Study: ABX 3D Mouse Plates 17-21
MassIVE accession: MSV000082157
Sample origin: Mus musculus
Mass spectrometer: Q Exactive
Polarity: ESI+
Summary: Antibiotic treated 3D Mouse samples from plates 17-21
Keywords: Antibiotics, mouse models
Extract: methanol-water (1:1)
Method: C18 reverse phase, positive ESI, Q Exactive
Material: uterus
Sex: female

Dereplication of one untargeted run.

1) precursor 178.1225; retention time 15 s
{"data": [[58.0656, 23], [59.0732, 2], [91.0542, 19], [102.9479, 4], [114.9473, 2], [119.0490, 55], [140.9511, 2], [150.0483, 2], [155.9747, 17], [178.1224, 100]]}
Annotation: Ion formula C11H16NO+; adduct and structure open. Estimated probability 1.00.
Chance of each structure for C11H16NO [M]+: (3-formylphenyl)methyl-trimethylazanium, C[N+](C)(C)Cc1cccc(C=O)c1: 17% | (2-formylphenyl)methyl-trimethylazanium, C[N+](C)(C)Cc1ccccc1C=O: 17% | trimethyl(phenacyl)azanium, C[N+](C)(C)CC(=O)c1ccccc1: 16% | (4-formylphenyl)methyl-trimethylazanium, C[N+](C)(C)Cc1ccc(C=O)cc1: 4% | something else: 46%
Peak assignments: 178.1224: C11H16NO+ precursor | 119.0490: C8H7O+ | 91.0542: C7H7+ | 58.0656: C3H8N+

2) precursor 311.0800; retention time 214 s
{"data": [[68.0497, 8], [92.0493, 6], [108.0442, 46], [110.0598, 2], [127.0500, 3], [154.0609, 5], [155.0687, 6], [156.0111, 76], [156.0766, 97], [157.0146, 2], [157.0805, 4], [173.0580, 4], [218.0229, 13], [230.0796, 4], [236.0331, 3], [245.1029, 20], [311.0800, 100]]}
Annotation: Level 2: Sulfadimethoxine | C12H14N4O4S | [M+H]+ | COc1cc(NS(=O)(=O)c2ccc(N)cc2)nc(OC)n1 Ambiguous: Sulfadoxine (COc1ncnc(NS(=O)(=O)c2ccc(N)cc2)c1OC) fits too.
Peak assignments: 311.0800: C12H15N4O4S+ precursor | 245.1029: C12H13N4O2+ | 218.0229: C6H8N3O4S+ | 156.0766: C6H10N3O2+ | 156.0111: C6H6NO2S+ | 154.0609: C6H8N3O2+ | 127.0500: C5H7N2O2+ | 110.0598: C6H8NO+ | 108.0442: C6H6NO+ | 92.0493: C6H6N+

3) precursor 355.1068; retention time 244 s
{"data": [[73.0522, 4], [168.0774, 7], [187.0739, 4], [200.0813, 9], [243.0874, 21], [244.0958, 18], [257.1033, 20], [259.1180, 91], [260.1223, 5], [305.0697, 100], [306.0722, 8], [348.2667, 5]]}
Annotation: Likely formula C14H18N4O5S ([M+H]+, ion C14H19N4O5S+). Estimated probability 0.96.
Peak assignments: 305.0697: C13H13N4O3S+ | 259.1180: C13H15N4O2+ | 257.1033: C13H13N4O2+ | 244.0958: C12H12N4O2+• | 243.0874: C12H11N4O2+ | 200.0813: C11H10N3O+ | 168.0774: C7H10N3O2+

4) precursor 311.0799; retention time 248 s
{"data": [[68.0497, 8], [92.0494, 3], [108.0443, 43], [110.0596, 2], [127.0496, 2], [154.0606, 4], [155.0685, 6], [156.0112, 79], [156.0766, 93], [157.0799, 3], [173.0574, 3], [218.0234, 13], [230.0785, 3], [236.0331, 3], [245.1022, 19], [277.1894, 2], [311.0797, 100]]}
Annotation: Level 2: Sulfadimethoxine | C12H14N4O4S | [M+H]+ | COc1cc(NS(=O)(=O)c2ccc(N)cc2)nc(OC)n1 Could also be Sulfadoxine (COc1ncnc(NS(=O)(=O)c2ccc(N)cc2)c1OC).
Peak assignments: 311.0797: C12H15N4O4S+ precursor | 245.1022: C12H13N4O2+ | 218.0234: C6H8N3O4S+ | 156.0766: C6H10N3O2+ | 156.0112: C6H6NO2S+ | 154.0606: C6H8N3O2+ | 127.0496: C5H7N2O2+ | 110.0596: C6H8NO+ | 108.0443: C6H6NO+ | 92.0494: C6H6N+

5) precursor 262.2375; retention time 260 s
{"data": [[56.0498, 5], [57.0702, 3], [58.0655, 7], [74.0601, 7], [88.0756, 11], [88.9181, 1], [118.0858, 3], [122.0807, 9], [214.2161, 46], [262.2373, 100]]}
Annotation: Ion formula C14H32NO3+; adduct and structure open. Estimated probability 0.98.
Peak assignments: 262.2373: C14H32NO3+ precursor | 214.2161: C13H28NO+ | 122.0807: C4H12NO3+ | 118.0858: C5H12NO2+ | 88.0756: C4H10NO+ | 74.0601: C3H8NO+ | 58.0655: C3H8N+ | 57.0702: C4H9+ | 56.0498: C3H6N+

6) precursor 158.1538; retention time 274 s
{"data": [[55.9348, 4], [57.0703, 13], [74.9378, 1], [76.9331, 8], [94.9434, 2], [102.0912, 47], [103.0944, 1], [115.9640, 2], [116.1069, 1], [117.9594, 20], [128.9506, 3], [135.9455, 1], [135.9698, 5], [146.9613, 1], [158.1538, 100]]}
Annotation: Likely formula C9H19NO ([M+H]+, ion C9H20NO+). Estimated probability 0.93.
Peak assignments: 158.1538: C9H20NO+ precursor | 102.0912: C5H12NO+ | 57.0703: C4H9+

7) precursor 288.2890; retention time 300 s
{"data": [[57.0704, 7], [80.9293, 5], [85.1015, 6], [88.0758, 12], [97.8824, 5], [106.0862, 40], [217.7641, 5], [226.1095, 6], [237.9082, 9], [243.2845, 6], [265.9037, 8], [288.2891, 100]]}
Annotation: Ion formula C17H38NO2+; adduct and structure open. Estimated probability 0.98.
Chance of each structure for C17H34O2 [M+NH4]+: Methyl hexadecanoate, CCCCCCCCCCCCCCCC(=O)OC: 30% | FA 17:0, CCCCCCCCCCCCCCCCC(=O)O: 5% | something else: 65%
Peak assignments: 288.2891: C17H38NO2+ precursor | 106.0862: C4H12NO2+ | 88.0758: C4H10NO+ | 85.1015: C6H13+ | 57.0704: C4H9+

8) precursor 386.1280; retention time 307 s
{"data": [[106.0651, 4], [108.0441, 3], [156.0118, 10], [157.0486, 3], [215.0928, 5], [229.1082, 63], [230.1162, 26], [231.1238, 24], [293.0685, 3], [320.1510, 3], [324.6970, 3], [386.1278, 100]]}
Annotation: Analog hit: Sulfapyrazole | Cc1cc(NS(=O)(=O)c2ccc(N)cc2)n(-c2ccccc2)n1 | [M+H]+ | delta +57.0215 | +C2H3NO. Formula C18H19N5O3S, [M+H]+. Treat the relationship as a lead only.
Peak assignments: 386.1278: C18H20N5O3S+ precursor | 231.1238: C12H15N4O+ | 230.1162: C12H14N4O+• | 229.1082: C12H13N4O+ | 215.0928: C11H11N4O+ | 156.0118: C6H6NO2S+ | 108.0441: C6H6NO+ | 106.0651: C7H8N+

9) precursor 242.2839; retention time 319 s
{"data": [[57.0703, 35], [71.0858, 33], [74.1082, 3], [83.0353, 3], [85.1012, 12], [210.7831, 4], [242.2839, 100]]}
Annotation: Ion formula C16H36N+; adduct and structure open. Estimated probability 1.00.
Peak assignments: 242.2839: C16H36N+ precursor | 85.1012: C6H13+ | 71.0858: C5H11+ | 57.0703: C4H9+

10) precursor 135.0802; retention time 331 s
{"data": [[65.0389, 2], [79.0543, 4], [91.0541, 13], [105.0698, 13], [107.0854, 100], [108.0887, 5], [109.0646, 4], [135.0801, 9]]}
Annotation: Ion formula C9H11O+; adduct and structure open. Likely class: Benzene and substituted derivatives. Estimated probability 1.00.
Peak assignments: 135.0801: C9H11O+ precursor | 109.0646: C7H9O+ | 107.0854: C8H11+ | 105.0698: C8H9+ | 91.0541: C7H7+

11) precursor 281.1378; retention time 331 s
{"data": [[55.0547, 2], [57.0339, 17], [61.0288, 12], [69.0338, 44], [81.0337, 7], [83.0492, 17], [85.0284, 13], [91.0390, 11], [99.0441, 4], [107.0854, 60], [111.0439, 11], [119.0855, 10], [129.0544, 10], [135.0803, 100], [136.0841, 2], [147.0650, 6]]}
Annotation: Ion formula C15H21O5+; adduct and structure open. Estimated probability 1.00.
Chance of each structure for C15H22O6 [M+H-H2O]+: Cc1ccc(C2OC(CO)C(O)C(C(O)CO)O2)cc1C: 27% | Cc1ccc(C2OCC(O)C(C(O)C(O)CO)O2)cc1C: 9% | Cc1ccc(C2OCC(O)C(C(O)C(O)CO)O2)c(C)c1: 7% | something else: 57%
Peak assignments: 147.0650: C6H11O4+ | 135.0803: C9H11O+ | 129.0544: C6H9O3+ | 119.0855: C9H11+ | 111.0439: C6H7O2+ | 107.0854: C8H11+ | 99.0441: C5H7O2+ | 91.0390: C3H7O3+ | 85.0284: C4H5O2+ | 83.0492: C5H7O+ | 81.0337: C5H5O+ | 69.0338: C4H5O+ | 61.0288: C2H5O2+ | 57.0339: C3H5O+

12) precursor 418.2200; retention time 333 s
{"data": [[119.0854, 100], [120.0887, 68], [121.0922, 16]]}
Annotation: Unassigned.

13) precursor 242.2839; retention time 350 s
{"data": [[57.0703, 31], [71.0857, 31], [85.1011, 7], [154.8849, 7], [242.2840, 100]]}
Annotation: Ion formula C16H36N+; adduct and structure open. Estimated probability 1.00.
Peak assignments: 242.2840: C16H36N+ precursor | 85.1011: C6H13+ | 71.0857: C5H11+ | 57.0703: C4H9+

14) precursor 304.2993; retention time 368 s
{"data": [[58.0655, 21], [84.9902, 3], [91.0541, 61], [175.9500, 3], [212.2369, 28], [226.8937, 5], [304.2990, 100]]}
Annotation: [M]+ of C21H38N: Benzododecinium, CCCCCCCCCCCC[N+](C)(C)Cc1ccccc1, or an isomer much like it. Estimated probability 0.97.
Chance of each structure for C21H38N [M]+: Benzododecinium, CCCCCCCCCCCC[N+](C)(C)Cc1ccccc1: 97% | something else: 3%
Peak assignments: 304.2990: C21H38N+ precursor | 212.2369: C14H30N+ | 91.0541: C7H7+ | 58.0655: C3H8N+

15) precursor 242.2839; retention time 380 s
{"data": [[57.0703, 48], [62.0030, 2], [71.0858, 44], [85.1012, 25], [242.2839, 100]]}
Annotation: Ion formula C16H36N+; adduct and structure open. Likely class: Organonitrogen compounds. Estimated probability 1.00.
Peak assignments: 242.2839: C16H36N+ precursor | 85.1012: C6H13+ | 71.0858: C5H11+ | 57.0703: C4H9+

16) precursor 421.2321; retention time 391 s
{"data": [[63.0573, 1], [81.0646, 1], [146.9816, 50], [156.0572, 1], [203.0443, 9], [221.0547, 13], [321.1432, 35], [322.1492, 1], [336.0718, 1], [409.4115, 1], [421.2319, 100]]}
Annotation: Likely formula C18H39O7P ([M+Na]+, ion C18H39NaO7P+). Estimated probability 1.00.
Chance of each structure for C18H39O7P [M+Na]+: Tri(butoxyethyl)phosphate, CCCCOCCOP(=O)(OCCOCCCC)OCCOCCCC: 17% | something else: 83%
Peak assignments: 421.2319: C18H39NaO7P+ precursor | 321.1432: C12H27NaO6P+ | 221.0547: C6H15NaO5P+ | 203.0443: C6H13NaO4P+ | 146.9816: C2H5NaO4P+

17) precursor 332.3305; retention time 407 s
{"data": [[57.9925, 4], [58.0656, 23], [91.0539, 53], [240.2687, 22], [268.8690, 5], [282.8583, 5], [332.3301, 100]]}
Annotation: [M]+ of C23H42N: Benzyl-dimethyl-tetradecylammonium, CCCCCCCCCCCCCC[N+](C)(C)Cc1ccccc1, or an isomer much like it. Estimated probability 0.95.
Chance of each structure for C23H42N [M]+: Benzyl-dimethyl-tetradecylammonium, CCCCCCCCCCCCCC[N+](C)(C)Cc1ccccc1: 95% | something else: 5%
Peak assignments: 332.3301: C23H42N+ precursor | 240.2687: C16H34N+ | 91.0539: C7H7+ | 58.0656: C3H8N+

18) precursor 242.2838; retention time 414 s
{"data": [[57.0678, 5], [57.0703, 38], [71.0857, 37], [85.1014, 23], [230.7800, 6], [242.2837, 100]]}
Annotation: Ion formula C16H36N+; adduct and structure open. Estimated probability 1.00.
Peak assignments: 242.2837: C16H36N+ precursor | 85.1014: C6H13+ | 71.0857: C5H11+ | 57.0703: C4H9+

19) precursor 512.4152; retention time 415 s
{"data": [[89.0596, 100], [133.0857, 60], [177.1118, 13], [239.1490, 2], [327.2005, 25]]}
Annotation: Likely formula C26H54O8 ([M+NH4]+, ion C26H58NO8+). Estimated probability 0.96.
Chance of each structure for C26H54O8 [M+NH4]+: Dodecylheptaglycol, CCCCCCCCCCCCOCCOCCOCCOCCOCCOCCOCCO: 30% | CCCCCCCCCCC(C)OCCOCCOCCOCCOCCOCCOCCO (in silico): 5% | something else: 65%
Peak assignments: 327.2005: C14H31O8+ | 177.1118: C8H17O4+ | 133.0857: C6H13O3+ | 89.0596: C4H9O2+

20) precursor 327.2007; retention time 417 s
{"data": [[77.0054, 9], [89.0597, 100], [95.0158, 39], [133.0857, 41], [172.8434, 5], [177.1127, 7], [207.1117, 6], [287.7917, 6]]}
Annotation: [M+H]+ of C14H30O8: heptaethylene glycol, OCCOCCOCCOCCOCCOCCOCCO. Estimated probability 0.96.
Chance of each structure for C14H30O8 [M+H]+: heptaethylene glycol, OCCOCCOCCOCCOCCOCCOCCO: 96% | something else: 4%
Peak assignments: 177.1127: C8H17O4+ (piece *CCOCCOCCOCCO) | 133.0857: C6H13O3+ (piece *CCOCCOCCO) | 89.0597: C4H9O2+ (piece *CCOCCO)

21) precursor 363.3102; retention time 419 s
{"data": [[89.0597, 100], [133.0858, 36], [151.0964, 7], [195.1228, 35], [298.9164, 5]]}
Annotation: Likely formula C20H42O5 ([M+H]+, ion C20H43O5+). Likely class: Organooxygen compounds. Estimated probability 0.98.
Chance of each structure for C20H42O5 [M+H]+: 3,6,9,12-Tetraoxatetracosan-1-ol, CCCCCCCCCCCCOCCOCCOCCOCCO: 30% | 2-[2-[2-(2-dodecan-2-yloxyethoxy)ethoxy]ethoxy]ethanol, CCCCCCCCCCC(C)OCCOCCOCCOCCO: 8% | something else: 62%
Peak assignments: 195.1228: C8H19O5+ | 151.0964: C6H15O4+

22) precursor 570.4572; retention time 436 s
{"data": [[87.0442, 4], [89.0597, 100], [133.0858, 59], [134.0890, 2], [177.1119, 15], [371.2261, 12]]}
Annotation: Likely formula C29H60O9 ([M+NH4]+, ion C29H64NO9+). Likely class: Organooxygen compounds. Estimated probability 0.96.
Chance of each structure for C29H60O9 [M+NH4]+: CCCCCCCCCCCC(C)OCCOCCOCCOCCOCCOCCOCCOCCO: 26% | CCCCCCCCCCCCCOCCOCCOCCOCCOCCOCCOCCOCCO: 14% | CCCCCCCCCCC(CC)OCCOCCOCCOCCOCCOCCOCCOCCO (in silico): 4% | CCCCCCC(CCCCCC)OCCOCCOCCOCCOCCOCCOCCOCCO (in silico): 3% | something else: 53%
Peak assignments: 371.2261: C16H35O9+ | 177.1119: C8H17O4+ | 133.0858: C6H13O3+ | 89.0597: C4H9O2+

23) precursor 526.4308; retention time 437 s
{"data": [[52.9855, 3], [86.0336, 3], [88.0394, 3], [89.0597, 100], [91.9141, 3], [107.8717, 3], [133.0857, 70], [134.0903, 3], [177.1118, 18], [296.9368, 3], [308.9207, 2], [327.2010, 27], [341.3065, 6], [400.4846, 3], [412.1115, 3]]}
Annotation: Likely formula C27H56O8 ([M+NH4]+, ion C27H60NO8+). Likely class: Organooxygen compounds. Estimated probability 0.97.
Chance of each structure for C27H56O8 [M+NH4]+: CCCCCCCCCCCCCOCCOCCOCCOCCOCCOCCOCCO: 19% | CCCCCCCCCCCC(C)OCCOCCOCCOCCOCCOCCOCCO (in silico): 10% | something else: 71%
Peak assignments: 327.2010: C14H31O8+

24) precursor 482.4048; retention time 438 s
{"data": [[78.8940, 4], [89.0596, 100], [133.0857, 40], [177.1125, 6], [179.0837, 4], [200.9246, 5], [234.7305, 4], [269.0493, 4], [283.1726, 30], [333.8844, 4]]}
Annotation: Likely formula C25H52O7 ([M+NH4]+, ion C25H56NO7+). Likely class: Organooxygen compounds. Estimated probability 0.92.
Chance of each structure for C25H52O7 [M+NH4]+: CCCCCCCCCCCCCOCCOCCOCCOCCOCCOCCO: 28% | CCCCCCCCCCCC(C)OCCOCCOCCOCCOCCOCCO (in silico): 6% | something else: 66%

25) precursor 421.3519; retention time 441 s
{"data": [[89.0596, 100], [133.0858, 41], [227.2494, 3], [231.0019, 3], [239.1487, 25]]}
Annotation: Likely formula C23H48O6 ([M+H]+, ion C23H49O6+). Likely class: Organooxygen compounds. Estimated probability 0.99.
Chance of each structure for C23H48O6 [M+H]+: 2-[2-[2-[2-(2-tridecoxyethoxy)ethoxy]ethoxy]ethoxy]ethanol, CCCCCCCCCCCCCOCCOCCOCCOCCOCCO: 16% | CCCCCCCCCCCC(C)OCCOCCOCCOCCOCCO (in silico): 8% | something else: 76%
Peak assignments: 239.1487: C10H23O6+

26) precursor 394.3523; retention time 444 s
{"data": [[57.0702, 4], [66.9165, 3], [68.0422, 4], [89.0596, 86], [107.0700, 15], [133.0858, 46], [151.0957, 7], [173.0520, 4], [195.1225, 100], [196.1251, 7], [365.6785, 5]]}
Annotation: Likely formula C21H44O5 ([M+NH4]+, ion C21H48NO5+). Estimated probability 0.98.
Chance of each structure for C21H44O5 [M+NH4]+: 2-[2-[2-(2-tridecoxyethoxy)ethoxy]ethoxy]ethanol, CCCCCCCCCCCCCOCCOCCOCCOCCO: 13% | 2-[2-[2-(2-tridecan-7-yloxyethoxy)ethoxy]ethoxy]ethanol, CCCCCCC(CCCCCC)OCCOCCOCCOCCO: 6% | CCCCCCCCCCCC(C)OCCOCCOCCOCCO (in silico): 4% | something else: 77%
Peak assignments: 195.1225: C8H19O5+ | 151.0957: C6H15O4+ | 107.0700: C4H11O3+ | 57.0702: C4H9+

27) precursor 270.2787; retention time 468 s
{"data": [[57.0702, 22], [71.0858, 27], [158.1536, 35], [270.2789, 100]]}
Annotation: Likely formula C17H35NO ([M+H]+, ion C17H36NO+). Estimated probability 0.97.
Chance of each structure for C17H35NO [M+H]+: N,N-bis(2-ethylhexyl)formamide, CCCCC(CC)CN(C=O)CC(CC)CCCC: 28% | N,N-dioctylformamide, CCCCCCCCN(C=O)CCCCCCCC: 6% | N-octylnonanamide, CCCCCCCCNC(=O)CCCCCCCC: 4% | something else: 62%
Peak assignments: 270.2789: C17H36NO+ precursor | 158.1536: C9H20NO+ | 71.0858: C5H11+ | 57.0702: C4H9+

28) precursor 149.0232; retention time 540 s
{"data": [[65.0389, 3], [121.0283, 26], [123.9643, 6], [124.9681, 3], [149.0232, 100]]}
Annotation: Ion formula C8H5O3+; adduct and structure open. Estimated probability 0.99.
Peak assignments: 149.0232: C8H5O3+ precursor | 121.0283: C7H5O2+ | 65.0389: C5H5+

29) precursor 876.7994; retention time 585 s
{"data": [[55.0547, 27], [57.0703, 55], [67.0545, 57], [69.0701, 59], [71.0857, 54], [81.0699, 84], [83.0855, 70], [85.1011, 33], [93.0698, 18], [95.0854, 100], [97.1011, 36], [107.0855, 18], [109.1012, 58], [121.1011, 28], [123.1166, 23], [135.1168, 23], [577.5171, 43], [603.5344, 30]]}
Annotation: [M+NH4]+ of TG 52:2, C55H102O6 (rule-based lipid annotation).
Peak assignments: 603.5344: C39H71O4+ | 577.5171: C37H69O4+ | 135.1168: C10H15+ | 123.1166: C9H15+ | 121.1011: C9H13+ | 109.1012: C8H13+ | 107.0855: C8H11+ | 97.1011: C7H13+ | 95.0854: C7H11+ | 93.0698: C7H9+ | 85.1011: C6H13+ | 83.0855: C6H11+ | 81.0699: C6H9+ | 71.0857: C5H11+ | 69.0701: C5H9+ | 67.0545: C5H7+ | 57.0703: C4H9+ | 55.0547: C4H7+
